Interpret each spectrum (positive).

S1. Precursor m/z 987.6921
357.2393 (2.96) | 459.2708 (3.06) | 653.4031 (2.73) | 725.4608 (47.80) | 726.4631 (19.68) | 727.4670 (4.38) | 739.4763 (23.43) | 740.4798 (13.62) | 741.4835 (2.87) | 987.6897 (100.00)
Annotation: No annotation. Elutes at 1167 s.

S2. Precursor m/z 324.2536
81.0700 (5.29) C6H9+ | 95.0853 (4.80) C7H11+ | 109.1006 (6.42) C8H13+ | 126.0548 (8.20) C6H8NO2+ | 128.0698 (7.50) C6H10NO2+ | 140.0702 (15.44) C7H10NO2+ | 154.0484 (4.46) C7H8NO3+ | 166.0855 (15.17) C9H12NO2+ | 322.2365 (4.76) | 324.2525 (100.00) precursor
Annotation: Likely formula C19H33NO3 ([M+H]+, ion C19H34NO3+). Class: Pyrrolidines. Elutes at 1342 s.
Candidates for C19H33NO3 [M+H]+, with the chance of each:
0.15 Melophlin O, CCC(C)CCCCCCCCC(O)=C1C(=O)C(C)N(C)C1=O
0.12 Melophlin N, CC(C)CCCCCCCCCC(O)=C1C(=O)C(C)N(C)C1=O
0.09 Melophlin C, CCCCCCCC(C)CCCC(O)=C1C(=O)C(C)N(C)C1=O
0.06 melophlin B, CCCCCCCCC(C)CCC(O)=C1C(=O)C(C)N(C)C1=O
0.58 other

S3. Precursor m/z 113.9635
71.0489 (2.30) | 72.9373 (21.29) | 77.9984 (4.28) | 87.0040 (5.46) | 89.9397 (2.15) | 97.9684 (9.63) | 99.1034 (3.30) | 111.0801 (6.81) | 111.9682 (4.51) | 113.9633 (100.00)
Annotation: Unassigned. Elutes at 1354 s.

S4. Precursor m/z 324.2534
81.0701 (4.48) C6H9+ | 83.0854 (4.03) C6H11+ | 95.0853 (5.39) C7H11+ | 109.1016 (4.66) C8H13+ | 126.0547 (3.79) C6H8NO2+ | 128.0699 (5.39) C6H10NO2+ | 140.0701 (18.58) C7H10NO2+ | 166.0864 (15.20) C9H12NO2+ | 322.2375 (6.73) | 324.2530 (100.00) precursor
Annotation: Likely formula C19H33NO3 ([M+H]+, ion C19H34NO3+). Class: Pyrrolidines. Elutes at 1372 s.
Candidates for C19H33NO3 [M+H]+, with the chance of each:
0.15 Melophlin O, CCC(C)CCCCCCCCC(O)=C1C(=O)C(C)N(C)C1=O
0.12 Melophlin N, CC(C)CCCCCCCCCC(O)=C1C(=O)C(C)N(C)C1=O
0.09 Melophlin C, CCCCCCCC(C)CCCC(O)=C1C(=O)C(C)N(C)C1=O
0.06 melophlin B, CCCCCCCCC(C)CCC(O)=C1C(=O)C(C)N(C)C1=O
0.58 other

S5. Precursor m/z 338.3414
83.0854 (7.59) C6H11+ | 97.1013 (6.85) C7H13+ | 114.0913 (5.17) C6H12NO+ | 303.3051 (7.03) C22H39+ (loss of H2O + NH3) | 321.3148 (15.99) C22H41O+ (loss of NH3) | 338.3411 (100.00) precursor
Annotation: Likely formula C22H43NO ([M+H]+, ion C22H44NO+). Elutes at 1082 s.

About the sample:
Sample origin: Discodermia (sponge)
Method: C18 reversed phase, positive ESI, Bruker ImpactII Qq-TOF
Material: frozen sponge tissue
Setting: Solomon Islands
Extract: dichloromethane-methanol (1:1)
Study: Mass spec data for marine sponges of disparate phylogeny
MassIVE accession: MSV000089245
